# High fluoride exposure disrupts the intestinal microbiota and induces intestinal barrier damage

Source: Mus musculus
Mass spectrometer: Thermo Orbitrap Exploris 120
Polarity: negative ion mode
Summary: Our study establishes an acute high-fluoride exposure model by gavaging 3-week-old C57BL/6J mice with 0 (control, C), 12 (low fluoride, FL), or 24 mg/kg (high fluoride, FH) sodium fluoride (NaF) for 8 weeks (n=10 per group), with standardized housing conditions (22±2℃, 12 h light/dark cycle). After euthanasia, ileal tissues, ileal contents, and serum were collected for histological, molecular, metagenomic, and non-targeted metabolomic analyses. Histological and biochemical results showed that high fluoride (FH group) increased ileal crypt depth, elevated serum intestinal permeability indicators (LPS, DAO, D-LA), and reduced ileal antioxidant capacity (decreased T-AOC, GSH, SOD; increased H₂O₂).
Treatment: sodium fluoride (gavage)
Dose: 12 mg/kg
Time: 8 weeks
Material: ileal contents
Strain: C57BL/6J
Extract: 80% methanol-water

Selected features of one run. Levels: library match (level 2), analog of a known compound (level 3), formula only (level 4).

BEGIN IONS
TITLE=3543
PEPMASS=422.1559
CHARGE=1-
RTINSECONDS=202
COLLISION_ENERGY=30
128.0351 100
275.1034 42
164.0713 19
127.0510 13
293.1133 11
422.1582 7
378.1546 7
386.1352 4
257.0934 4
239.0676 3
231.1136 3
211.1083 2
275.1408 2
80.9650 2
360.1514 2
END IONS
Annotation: C19H24N3O8-; most likely C19H25N3O8 as [M-H]-. No structure assigned. Likely class: Carboxylic acids and derivatives.
Chance of each structure for C19H25N3O8 [M-H]-: Glu-Glu-Phe, NC(CCC(=O)O)C(=O)NC(CCC(=O)O)C(=O)NC(Cc1ccccc1)C(=O)O, p=0.23; NC(CCC(=O)NC(CCC(=O)O)C(=O)NC(Cc1ccccc1)C(=O)O)C(=O)O (in silico), p=0.06; other, p=0.71
Fragment ions: m/z 127.0510 C5H7N2O2-; m/z 128.0351 C5H6NO3-; m/z 164.0713 C9H10NO2-; m/z 275.1034 C14H15N2O4-; m/z 293.1133 C14H17N2O5-; m/z 422.1582 C19H24N3O8- (precursor)

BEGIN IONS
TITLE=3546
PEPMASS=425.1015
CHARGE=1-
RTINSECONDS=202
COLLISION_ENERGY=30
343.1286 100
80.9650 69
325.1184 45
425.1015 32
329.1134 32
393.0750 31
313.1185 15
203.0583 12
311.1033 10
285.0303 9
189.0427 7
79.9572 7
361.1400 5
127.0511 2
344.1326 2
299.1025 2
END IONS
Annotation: C18H21N2O8S-; most likely C18H22N2O8S as [M-H]-. No structure assigned.
Fragment ions: m/z 80.9650 HO3S-; m/z 203.0583 C11H9NO3-•; m/z 311.1033 C17H15N2O4-; m/z 313.1185 C17H17N2O4-; m/z 325.1184 C18H17N2O4- (H4O4S lost); m/z 329.1134 C17H17N2O5- (CH4O3S lost); m/z 343.1286 C18H19N2O5- (H2O3S lost); m/z 361.1400 C18H21N2O6- (O2S lost); m/z 393.0750 C17H17N2O7S- (CH4O lost); m/z 425.1015 C18H21N2O8S- (precursor)

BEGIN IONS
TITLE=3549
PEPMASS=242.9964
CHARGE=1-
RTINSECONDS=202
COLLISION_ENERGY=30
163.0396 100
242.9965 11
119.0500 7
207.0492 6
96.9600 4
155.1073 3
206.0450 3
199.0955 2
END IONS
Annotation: C9H7O6S-; most likely C9H8O6S as [M-H]-. No structure assigned. Likely class: Cinnamic acids and derivatives.
Fragment ions: m/z 96.9600 HO4S-; m/z 119.0500 C8H7O-; m/z 163.0396 C9H7O3- (SO3 lost); m/z 242.9965 C9H7O6S- (precursor)

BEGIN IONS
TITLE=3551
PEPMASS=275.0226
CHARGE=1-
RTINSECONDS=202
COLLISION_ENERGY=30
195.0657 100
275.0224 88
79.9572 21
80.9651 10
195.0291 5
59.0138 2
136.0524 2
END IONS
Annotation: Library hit: Dihydro-ferulic acid sulfate; C10H12O7S; [M-H]-; COc1cc(CCC(=O)O)ccc1OS(=O)(=O)O. Regioisomers cannot be ruled out by MS2. Belongs to Phenylpropanoids and polyketides / Phenylpropanoic acids.
Fragment ions: m/z 59.0138 C2H3O2- acetate or sugar cross-ring ion; m/z 80.9651 HO3S-; m/z 195.0657 C10H11O4- from *Oc1ccc(CCC(=O)O)cc1OC; m/z 275.0224 C10H11O7S- (precursor)

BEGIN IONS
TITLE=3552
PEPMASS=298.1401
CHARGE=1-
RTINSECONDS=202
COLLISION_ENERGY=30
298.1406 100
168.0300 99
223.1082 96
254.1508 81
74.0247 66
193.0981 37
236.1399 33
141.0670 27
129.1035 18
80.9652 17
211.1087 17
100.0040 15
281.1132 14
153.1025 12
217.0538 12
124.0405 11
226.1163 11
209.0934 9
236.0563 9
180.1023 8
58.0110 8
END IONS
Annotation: Composition C13H20N3O5-; not identified further.
Fragment ions: m/z 74.0247 C2H4NO2-; m/z 100.0040 C3H2NO3-; m/z 124.0405 C6H6NO2-; m/z 129.1035 C6H13N2O-; m/z 141.0670 C6H9N2O2-; m/z 153.1025 C8H13N2O-; m/z 168.0300 C7H6NO4-; m/z 180.1023 C10H14NO2-; m/z 193.0981 C10H13N2O2-; m/z 209.0934 C10H13N2O3- (C3H7NO2 lost); m/z 211.1087 C10H15N2O3- (C3H5NO2 lost); m/z 223.1082 C11H15N2O3- (C2H5NO2 lost); m/z 236.1399 C12H18N3O2- (CH2O3 lost); m/z 254.1508 C12H20N3O3- (CO2 lost); m/z 281.1132 C13H17N2O5- (NH3 lost); m/z 298.1406 C13H20N3O5- (precursor)
